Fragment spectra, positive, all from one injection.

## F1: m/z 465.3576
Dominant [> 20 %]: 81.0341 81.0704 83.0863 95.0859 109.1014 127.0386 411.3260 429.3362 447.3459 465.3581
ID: Composition C28H49O5+; not identified further. Retention 425 s.
Assigned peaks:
- 81.0341 C5H5O+
- 81.0704 C6H9+
- 83.0863 C6H11+
- 95.0859 C7H11+
- 109.1014 C8H13+
- 127.0386 C6H7O3+
- 411.3260 C28H43O2+ (loss of 3 H2O)
- 429.3362 C28H45O3+ (loss of 2 H2O)
- 447.3459 C28H47O4+ (loss of H2O)
- 465.3581 precursor

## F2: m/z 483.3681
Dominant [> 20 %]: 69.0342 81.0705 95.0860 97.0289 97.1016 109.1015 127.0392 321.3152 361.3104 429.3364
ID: Composition C28H51O6+; not identified further. Retention 425 s.
Assigned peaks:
- 69.0342 C4H5O+
- 81.0705 C6H9+
- 95.0860 C7H11+
- 97.0289 C5H5O2+
- 97.1016 C7H13+
- 109.1015 C8H13+
- 127.0392 C6H7O3+
- 321.3152 C22H41O+
- 361.3104 C24H41O2+
- 429.3364 C28H45O3+ (loss of 3 H2O)

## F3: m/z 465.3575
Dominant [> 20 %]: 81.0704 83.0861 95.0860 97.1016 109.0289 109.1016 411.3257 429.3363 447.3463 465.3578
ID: Composition C28H49O5+; not identified further. Retention 426 s.
Assigned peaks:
- 81.0704 C6H9+
- 83.0861 C6H11+
- 95.0860 C7H11+
- 97.1016 C7H13+
- 109.0289 C6H5O2+
- 109.1016 C8H13+
- 411.3257 C28H43O2+ (loss of 3 H2O)
- 429.3363 C28H45O3+ (loss of 2 H2O)
- 447.3463 C28H47O4+ (loss of H2O)
- 465.3578 precursor

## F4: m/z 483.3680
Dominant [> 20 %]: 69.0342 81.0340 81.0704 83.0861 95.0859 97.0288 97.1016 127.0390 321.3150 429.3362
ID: Composition C28H51O6+; not identified further. Retention 426 s.
Assigned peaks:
- 69.0342 C4H5O+
- 81.0340 C5H5O+
- 81.0704 C6H9+
- 83.0861 C6H11+
- 95.0859 C7H11+
- 97.0288 C5H5O2+
- 97.1016 C7H13+
- 127.0390 C6H7O3+
- 321.3150 C22H41O+
- 429.3362 C28H45O3+ (loss of 3 H2O)

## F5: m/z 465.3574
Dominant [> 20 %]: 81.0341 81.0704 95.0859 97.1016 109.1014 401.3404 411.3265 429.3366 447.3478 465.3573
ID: Composition C28H49O5+; not identified further. Retention 427 s.
Assigned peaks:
- 81.0341 C5H5O+
- 81.0704 C6H9+
- 95.0859 C7H11+
- 97.1016 C7H13+
- 109.1014 C8H13+
- 401.3404 C27H45O2+ (loss of CH2O2 + H2O)
- 411.3265 C28H43O2+ (loss of 3 H2O)
- 429.3366 C28H45O3+ (loss of 2 H2O)
- 447.3478 C28H47O4+ (loss of H2O)
- 465.3573 precursor

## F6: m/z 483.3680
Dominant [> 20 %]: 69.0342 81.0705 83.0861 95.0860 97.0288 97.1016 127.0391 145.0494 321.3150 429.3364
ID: Composition C28H51O6+; not identified further. Retention 428 s.
Assigned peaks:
- 69.0342 C4H5O+
- 81.0705 C6H9+
- 83.0861 C6H11+
- 95.0860 C7H11+
- 97.0288 C5H5O2+
- 97.1016 C7H13+
- 127.0391 C6H7O3+
- 145.0494 C6H9O4+
- 321.3150 C22H41O+
- 429.3364 C28H45O3+ (loss of 3 H2O)

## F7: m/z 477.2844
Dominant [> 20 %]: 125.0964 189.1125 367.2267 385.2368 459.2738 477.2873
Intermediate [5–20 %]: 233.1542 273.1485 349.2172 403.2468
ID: Composition C27H41O7+; not identified further. Retention 429 s.
Assigned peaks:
- 125.0964 C8H13O+
- 189.1125 C9H17O4+
- 233.1542 C15H21O2+
- 273.1485 C17H21O3+
- 349.2172 C24H29O2+
- 367.2267 C24H31O3+
- 385.2368 C24H33O4+ (loss of C3H8O3)
- 403.2468 C24H35O5+ (loss of C3H6O2)
- 459.2738 C27H39O6+ (loss of H2O)
- 477.2873 precursor

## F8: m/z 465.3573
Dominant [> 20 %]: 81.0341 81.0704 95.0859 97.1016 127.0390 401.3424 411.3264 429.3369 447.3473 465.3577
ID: Composition C28H49O5+; not identified further. Retention 430 s.
Assigned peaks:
- 81.0341 C5H5O+
- 81.0704 C6H9+
- 95.0859 C7H11+
- 97.1016 C7H13+
- 127.0390 C6H7O3+
- 401.3424 C27H45O2+ (loss of CH2O2 + H2O)
- 411.3264 C28H43O2+ (loss of 3 H2O)
- 429.3369 C28H45O3+ (loss of 2 H2O)
- 447.3473 C28H47O4+ (loss of H2O)
- 465.3577 precursor

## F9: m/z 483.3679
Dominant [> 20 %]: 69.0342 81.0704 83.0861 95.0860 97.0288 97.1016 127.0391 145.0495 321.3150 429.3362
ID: Composition C28H51O6+; not identified further. Retention 430 s.
Assigned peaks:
- 69.0342 C4H5O+
- 81.0704 C6H9+
- 83.0861 C6H11+
- 95.0860 C7H11+
- 97.0288 C5H5O2+
- 97.1016 C7H13+
- 127.0391 C6H7O3+
- 145.0495 C6H9O4+
- 321.3150 C22H41O+
- 429.3362 C28H45O3+ (loss of 3 H2O)

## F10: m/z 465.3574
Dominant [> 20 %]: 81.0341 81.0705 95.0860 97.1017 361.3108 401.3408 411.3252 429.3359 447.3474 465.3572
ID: Composition C28H49O5+; not identified further. Retention 431 s.
Assigned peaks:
- 81.0341 C5H5O+
- 81.0705 C6H9+
- 95.0860 C7H11+
- 97.1017 C7H13+
- 361.3108 C24H41O2+
- 401.3408 C27H45O2+ (loss of CH2O2 + H2O)
- 411.3252 C28H43O2+ (loss of 3 H2O)
- 429.3359 C28H45O3+ (loss of 2 H2O)
- 447.3474 C28H47O4+ (loss of H2O)
- 465.3572 precursor

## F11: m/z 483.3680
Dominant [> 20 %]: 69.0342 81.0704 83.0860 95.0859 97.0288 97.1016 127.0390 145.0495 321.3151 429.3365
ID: Composition C28H51O6+; not identified further. Retention 431 s.
Assigned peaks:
- 69.0342 C4H5O+
- 81.0704 C6H9+
- 83.0860 C6H11+
- 95.0859 C7H11+
- 97.0288 C5H5O2+
- 97.1016 C7H13+
- 127.0390 C6H7O3+
- 145.0495 C6H9O4+
- 321.3151 C22H41O+
- 429.3365 C28H45O3+ (loss of 3 H2O)

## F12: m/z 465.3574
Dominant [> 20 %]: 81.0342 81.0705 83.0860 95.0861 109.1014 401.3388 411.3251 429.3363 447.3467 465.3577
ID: Composition C28H49O5+; not identified further. Retention 432 s.
Assigned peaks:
- 81.0342 C5H5O+
- 81.0705 C6H9+
- 83.0860 C6H11+
- 95.0861 C7H11+
- 109.1014 C8H13+
- 411.3251 C28H43O2+ (loss of 3 H2O)
- 429.3363 C28H45O3+ (loss of 2 H2O)
- 447.3467 C28H47O4+ (loss of H2O)
- 465.3577 precursor

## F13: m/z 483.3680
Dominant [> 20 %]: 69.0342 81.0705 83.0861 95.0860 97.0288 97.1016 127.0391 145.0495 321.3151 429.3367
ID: Composition C28H51O6+; not identified further. Retention 433 s.
Assigned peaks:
- 69.0342 C4H5O+
- 81.0705 C6H9+
- 83.0861 C6H11+
- 95.0860 C7H11+
- 97.0288 C5H5O2+
- 97.1016 C7H13+
- 127.0391 C6H7O3+
- 145.0495 C6H9O4+
- 321.3151 C22H41O+
- 429.3367 C28H45O3+ (loss of 3 H2O)

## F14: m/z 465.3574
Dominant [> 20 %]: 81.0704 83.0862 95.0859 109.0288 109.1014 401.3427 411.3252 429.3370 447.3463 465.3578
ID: Composition C28H49O5+; not identified further. Retention 433 s.
Assigned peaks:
- 81.0704 C6H9+
- 83.0862 C6H11+
- 95.0859 C7H11+
- 109.0288 C6H5O2+
- 109.1014 C8H13+
- 401.3427 C27H45O2+ (loss of CH2O2 + H2O)
- 411.3252 C28H43O2+ (loss of 3 H2O)
- 429.3370 C28H45O3+ (loss of 2 H2O)
- 447.3463 C28H47O4+ (loss of H2O)
- 465.3578 precursor

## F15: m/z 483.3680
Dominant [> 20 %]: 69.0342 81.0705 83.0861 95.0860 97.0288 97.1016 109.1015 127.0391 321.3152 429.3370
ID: Composition C28H51O6+; not identified further. Retention 434 s.
Assigned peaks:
- 69.0342 C4H5O+
- 81.0705 C6H9+
- 83.0861 C6H11+
- 95.0860 C7H11+
- 97.0288 C5H5O2+
- 97.1016 C7H13+
- 109.1015 C8H13+
- 127.0391 C6H7O3+
- 321.3152 C22H41O+
- 429.3370 C28H45O3+ (loss of 3 H2O)

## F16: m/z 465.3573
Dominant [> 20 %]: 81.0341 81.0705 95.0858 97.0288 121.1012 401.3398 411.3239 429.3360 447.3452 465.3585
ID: Composition C28H49O5+; not identified further. Retention 435 s.
Assigned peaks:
- 81.0341 C5H5O+
- 81.0705 C6H9+
- 95.0858 C7H11+
- 97.0288 C5H5O2+
- 121.1012 C9H13+
- 401.3398 C27H45O2+ (loss of CH2O2 + H2O)
- 429.3360 C28H45O3+ (loss of 2 H2O)
- 447.3452 C28H47O4+ (loss of H2O)
- 465.3585 precursor

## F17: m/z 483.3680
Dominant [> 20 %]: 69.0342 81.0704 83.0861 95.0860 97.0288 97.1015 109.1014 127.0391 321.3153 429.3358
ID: Composition C28H51O6+; not identified further. Retention 435 s.
Assigned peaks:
- 69.0342 C4H5O+
- 81.0704 C6H9+
- 83.0861 C6H11+
- 95.0860 C7H11+
- 97.0288 C5H5O2+
- 97.1015 C7H13+
- 109.1014 C8H13+
- 127.0391 C6H7O3+
- 321.3153 C22H41O+
- 429.3358 C28H45O3+ (loss of 3 H2O)

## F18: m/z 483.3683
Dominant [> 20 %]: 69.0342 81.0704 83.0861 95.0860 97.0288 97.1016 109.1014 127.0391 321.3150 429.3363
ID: Composition C28H51O6+; not identified further. Retention 437 s.
Assigned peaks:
- 69.0342 C4H5O+
- 81.0704 C6H9+
- 83.0861 C6H11+
- 95.0860 C7H11+
- 97.0288 C5H5O2+
- 97.1016 C7H13+
- 109.1014 C8H13+
- 127.0391 C6H7O3+
- 321.3150 C22H41O+
- 429.3363 C28H45O3+ (loss of 3 H2O)

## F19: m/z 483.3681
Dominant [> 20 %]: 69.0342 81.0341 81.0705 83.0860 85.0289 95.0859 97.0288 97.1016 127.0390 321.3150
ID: Composition C28H51O6+; not identified further. Retention 438 s.
Assigned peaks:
- 69.0342 C4H5O+
- 81.0341 C5H5O+
- 81.0705 C6H9+
- 83.0860 C6H11+
- 85.0289 C4H5O2+
- 95.0859 C7H11+
- 97.0288 C5H5O2+
- 97.1016 C7H13+
- 127.0390 C6H7O3+
- 321.3150 C22H41O+

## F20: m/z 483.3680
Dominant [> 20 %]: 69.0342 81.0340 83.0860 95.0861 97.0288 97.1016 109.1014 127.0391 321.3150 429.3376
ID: Composition C28H51O6+; not identified further. Retention 439 s.
Assigned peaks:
- 69.0342 C4H5O+
- 81.0340 C5H5O+
- 83.0860 C6H11+
- 95.0861 C7H11+
- 97.0288 C5H5O2+
- 97.1016 C7H13+
- 109.1014 C8H13+
- 127.0391 C6H7O3+
- 321.3150 C22H41O+
- 429.3376 C28H45O3+ (loss of 3 H2O)

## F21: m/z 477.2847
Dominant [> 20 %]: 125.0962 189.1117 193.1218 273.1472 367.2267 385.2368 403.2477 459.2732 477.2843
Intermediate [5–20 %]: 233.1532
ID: Composition C27H41O7+; not identified further. Retention 439 s.
Assigned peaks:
- 125.0962 C8H13O+
- 189.1117 C9H17O4+
- 193.1218 C12H17O2+
- 233.1532 C15H21O2+
- 367.2267 C24H31O3+
- 385.2368 C24H33O4+ (loss of C3H8O3)
- 403.2477 C24H35O5+ (loss of C3H6O2)
- 459.2732 C27H39O6+ (loss of H2O)
- 477.2843 precursor

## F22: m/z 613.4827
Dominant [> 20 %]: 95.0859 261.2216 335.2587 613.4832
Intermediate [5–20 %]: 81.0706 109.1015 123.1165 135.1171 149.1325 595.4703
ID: Ion C39H65O5+, likely [M+H]+ of C39H64O5; structure open. Retention 439 s.
Assigned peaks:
- 81.0706 C6H9+
- 95.0859 C7H11+
- 109.1015 C8H13+
- 123.1165 C9H15+
- 135.1171 C10H15+
- 149.1325 C11H17+
- 261.2216 C18H29O+
- 335.2587 C21H35O3+
- 595.4703 C39H63O4+ (loss of H2O)
- 613.4832 precursor

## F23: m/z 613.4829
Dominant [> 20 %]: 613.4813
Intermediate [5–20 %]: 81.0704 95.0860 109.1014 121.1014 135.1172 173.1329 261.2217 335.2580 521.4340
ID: Ion C39H65O5+, likely [M+H]+ of C39H64O5; structure open. Class: Glycerolipids. Retention 441 s.
Assigned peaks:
- 81.0704 C6H9+
- 95.0860 C7H11+
- 109.1014 C8H13+
- 121.1014 C9H13+
- 135.1172 C10H15+
- 173.1329 C13H17+
- 261.2217 C18H29O+
- 335.2580 C21H35O3+
- 521.4340 C36H57O2+ (loss of C3H8O3)
- 613.4813 precursor

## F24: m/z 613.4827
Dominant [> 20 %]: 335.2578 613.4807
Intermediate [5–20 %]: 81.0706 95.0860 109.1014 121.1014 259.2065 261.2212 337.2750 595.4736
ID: Ion C39H65O5+, likely [M+H]+ of C39H64O5; structure open. Retention 443 s.
Assigned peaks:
- 81.0706 C6H9+
- 95.0860 C7H11+
- 109.1014 C8H13+
- 121.1014 C9H13+
- 259.2065 C18H27O+
- 261.2212 C18H29O+
- 335.2578 C21H35O3+
- 337.2750 C21H37O3+
- 595.4736 C39H63O4+ (loss of H2O)
- 613.4807 precursor

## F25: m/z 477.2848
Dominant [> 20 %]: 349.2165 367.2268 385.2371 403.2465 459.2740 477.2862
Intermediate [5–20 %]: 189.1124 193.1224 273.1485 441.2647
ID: Composition C27H41O7+; not identified further. Retention 443 s.
Assigned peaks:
- 189.1124 C9H17O4+
- 193.1224 C12H17O2+
- 273.1485 C17H21O3+
- 349.2165 C24H29O2+
- 367.2268 C24H31O3+
- 385.2371 C24H33O4+ (loss of C3H8O3)
- 403.2465 C24H35O5+ (loss of C3H6O2)
- 441.2647 C27H37O5+ (loss of 2 H2O)
- 459.2740 C27H39O6+ (loss of H2O)
- 477.2862 precursor

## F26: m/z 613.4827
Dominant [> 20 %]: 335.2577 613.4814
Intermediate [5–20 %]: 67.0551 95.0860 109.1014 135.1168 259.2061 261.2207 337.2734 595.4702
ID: Composition C39H65O5+; not identified further. Retention 444 s.
Assigned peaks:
- 67.0551 C5H7+
- 95.0860 C7H11+
- 109.1014 C8H13+
- 135.1168 C10H15+
- 259.2061 C18H27O+
- 261.2207 C18H29O+
- 335.2577 C21H35O3+
- 337.2734 C21H37O3+
- 595.4702 C39H63O4+ (loss of H2O)
- 613.4814 precursor

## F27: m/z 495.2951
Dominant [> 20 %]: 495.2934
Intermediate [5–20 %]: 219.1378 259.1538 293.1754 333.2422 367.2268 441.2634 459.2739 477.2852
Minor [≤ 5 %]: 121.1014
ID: Composition C27H43O8+; not identified further. Retention 444 s.
Assigned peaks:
- 121.1014 C9H13+
- 219.1378 C14H19O2+
- 259.1538 C13H23O5+
- 293.1754 C17H25O4+
- 333.2422 C21H33O3+
- 367.2268 C24H31O3+
- 441.2634 C27H37O5+ (loss of 3 H2O)
- 459.2739 C27H39O6+ (loss of 2 H2O)
- 477.2852 C27H41O7+ (loss of H2O)
- 495.2934 precursor

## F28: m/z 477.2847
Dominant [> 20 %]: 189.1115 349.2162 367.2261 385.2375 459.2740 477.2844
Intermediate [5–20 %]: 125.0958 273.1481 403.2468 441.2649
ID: Composition C27H41O7+; not identified further. Retention 444 s.
Assigned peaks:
- 125.0958 C8H13O+
- 189.1115 C9H17O4+
- 273.1481 C17H21O3+
- 349.2162 C24H29O2+
- 367.2261 C24H31O3+
- 385.2375 C24H33O4+ (loss of C3H8O3)
- 403.2468 C24H35O5+ (loss of C3H6O2)
- 441.2649 C27H37O5+ (loss of 2 H2O)
- 459.2740 C27H39O6+ (loss of H2O)
- 477.2844 precursor

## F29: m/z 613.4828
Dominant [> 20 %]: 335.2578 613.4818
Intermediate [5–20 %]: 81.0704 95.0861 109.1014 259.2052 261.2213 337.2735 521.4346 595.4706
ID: Composition C39H65O5+; not identified further. Class: Glycerolipids. Retention 445 s.
Assigned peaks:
- 81.0704 C6H9+
- 95.0861 C7H11+
- 109.1014 C8H13+
- 259.2052 C18H27O+
- 261.2213 C18H29O+
- 335.2578 C21H35O3+
- 337.2735 C21H37O3+
- 521.4346 C36H57O2+ (loss of C3H8O3)
- 595.4706 C39H63O4+ (loss of H2O)
- 613.4818 precursor

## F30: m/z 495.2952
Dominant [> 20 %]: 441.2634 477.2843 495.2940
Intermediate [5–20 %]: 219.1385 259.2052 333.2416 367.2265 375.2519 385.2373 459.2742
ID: Ion formula probably C27H43O8+. Retention 446 s.
Assigned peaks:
- 219.1385 C14H19O2+
- 259.2052 C18H27O+
- 333.2416 C21H33O3+
- 367.2265 C24H31O3+
- 375.2519 C23H35O4+
- 385.2373 C24H33O4+
- 441.2634 C27H37O5+ (loss of 3 H2O)
- 459.2742 C27H39O6+ (loss of 2 H2O)
- 477.2843 C27H41O7+ (loss of H2O)
- 495.2940 precursor

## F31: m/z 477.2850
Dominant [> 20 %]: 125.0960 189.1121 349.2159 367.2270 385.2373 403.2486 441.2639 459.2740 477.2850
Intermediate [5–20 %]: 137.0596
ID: Composition C27H41O7+; not identified further. Retention 446 s.
Assigned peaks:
- 125.0960 C8H13O+
- 137.0596 C8H9O2+
- 189.1121 C9H17O4+
- 349.2159 C24H29O2+
- 367.2270 C24H31O3+
- 385.2373 C24H33O4+ (loss of C3H8O3)
- 403.2486 C24H35O5+ (loss of C3H6O2)
- 441.2639 C27H37O5+ (loss of 2 H2O)
- 459.2740 C27H39O6+ (loss of H2O)
- 477.2850 precursor

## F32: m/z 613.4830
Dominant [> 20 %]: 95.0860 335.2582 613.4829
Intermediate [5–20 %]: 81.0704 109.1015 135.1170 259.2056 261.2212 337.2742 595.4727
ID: Composition C39H65O5+; not identified further. Class: Glycerolipids. Retention 447 s.
Assigned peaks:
- 81.0704 C6H9+
- 95.0860 C7H11+
- 109.1015 C8H13+
- 135.1170 C10H15+
- 259.2056 C18H27O+
- 261.2212 C18H29O+
- 335.2582 C21H35O3+
- 337.2742 C21H37O3+
- 595.4727 C39H63O4+ (loss of H2O)
- 613.4829 precursor

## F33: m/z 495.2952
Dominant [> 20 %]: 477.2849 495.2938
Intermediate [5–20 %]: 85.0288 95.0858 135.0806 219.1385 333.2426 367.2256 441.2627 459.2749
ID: Composition C27H43O8+; not identified further. Retention 447 s.
Assigned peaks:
- 85.0288 C4H5O2+
- 95.0858 C7H11+
- 135.0806 C9H11O+
- 219.1385 C14H19O2+
- 333.2426 C21H33O3+
- 367.2256 C24H31O3+
- 441.2627 C27H37O5+ (loss of 3 H2O)
- 459.2749 C27H39O6+ (loss of 2 H2O)
- 477.2849 C27H41O7+ (loss of H2O)
- 495.2938 precursor

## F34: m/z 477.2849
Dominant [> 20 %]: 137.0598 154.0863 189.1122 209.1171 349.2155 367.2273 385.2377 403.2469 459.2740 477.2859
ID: Composition C27H41O7+; not identified further. Retention 447 s.
Assigned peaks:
- 137.0598 C8H9O2+
- 189.1122 C9H17O4+
- 209.1171 C12H17O3+
- 349.2155 C24H29O2+
- 367.2273 C24H31O3+
- 385.2377 C24H33O4+ (loss of C3H8O3)
- 403.2469 C24H35O5+ (loss of C3H6O2)
- 459.2740 C27H39O6+ (loss of H2O)
- 477.2859 precursor

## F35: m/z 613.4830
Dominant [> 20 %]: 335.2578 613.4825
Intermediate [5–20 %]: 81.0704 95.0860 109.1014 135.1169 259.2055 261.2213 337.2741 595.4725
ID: Composition C39H65O5+; not identified further. Class: Glycerolipids. Retention 448 s.
Assigned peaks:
- 81.0704 C6H9+
- 95.0860 C7H11+
- 109.1014 C8H13+
- 135.1169 C10H15+
- 259.2055 C18H27O+
- 261.2213 C18H29O+
- 335.2578 C21H35O3+
- 337.2741 C21H37O3+
- 595.4725 C39H63O4+ (loss of H2O)
- 613.4825 precursor

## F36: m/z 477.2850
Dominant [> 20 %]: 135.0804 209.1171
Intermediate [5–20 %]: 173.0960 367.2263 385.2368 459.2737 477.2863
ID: Composition C27H41O7+; not identified further. Class: Benzene and substituted derivatives. Retention 448 s.
Assigned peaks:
- 135.0804 C9H11O+
- 173.0960 C12H13O+
- 209.1171 C12H17O3+
- 367.2263 C24H31O3+
- 385.2368 C24H33O4+ (loss of C3H8O3)
- 459.2737 C27H39O6+ (loss of H2O)
- 477.2863 precursor

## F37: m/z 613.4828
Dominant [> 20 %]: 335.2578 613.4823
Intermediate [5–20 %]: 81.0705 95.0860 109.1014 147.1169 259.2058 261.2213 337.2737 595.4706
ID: Composition C39H65O5+; not identified further. Class: Glycerolipids. Retention 449 s.
Assigned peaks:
- 81.0705 C6H9+
- 95.0860 C7H11+
- 109.1014 C8H13+
- 147.1169 C11H15+
- 259.2058 C18H27O+
- 261.2213 C18H29O+
- 335.2578 C21H35O3+
- 337.2737 C21H37O3+
- 595.4706 C39H63O4+ (loss of H2O)
- 613.4823 precursor

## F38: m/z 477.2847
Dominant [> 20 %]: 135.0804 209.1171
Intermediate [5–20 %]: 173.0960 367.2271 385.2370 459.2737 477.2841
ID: Composition C27H41O7+; not identified further. Retention 450 s.
Assigned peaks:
- 135.0804 C9H11O+
- 173.0960 C12H13O+
- 209.1171 C12H17O3+
- 367.2271 C24H31O3+
- 385.2370 C24H33O4+ (loss of C3H8O3)
- 459.2737 C27H39O6+ (loss of H2O)
- 477.2841 precursor

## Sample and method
Organism: Rhus copallinum
Acquired on: Orbitrap Fusion
This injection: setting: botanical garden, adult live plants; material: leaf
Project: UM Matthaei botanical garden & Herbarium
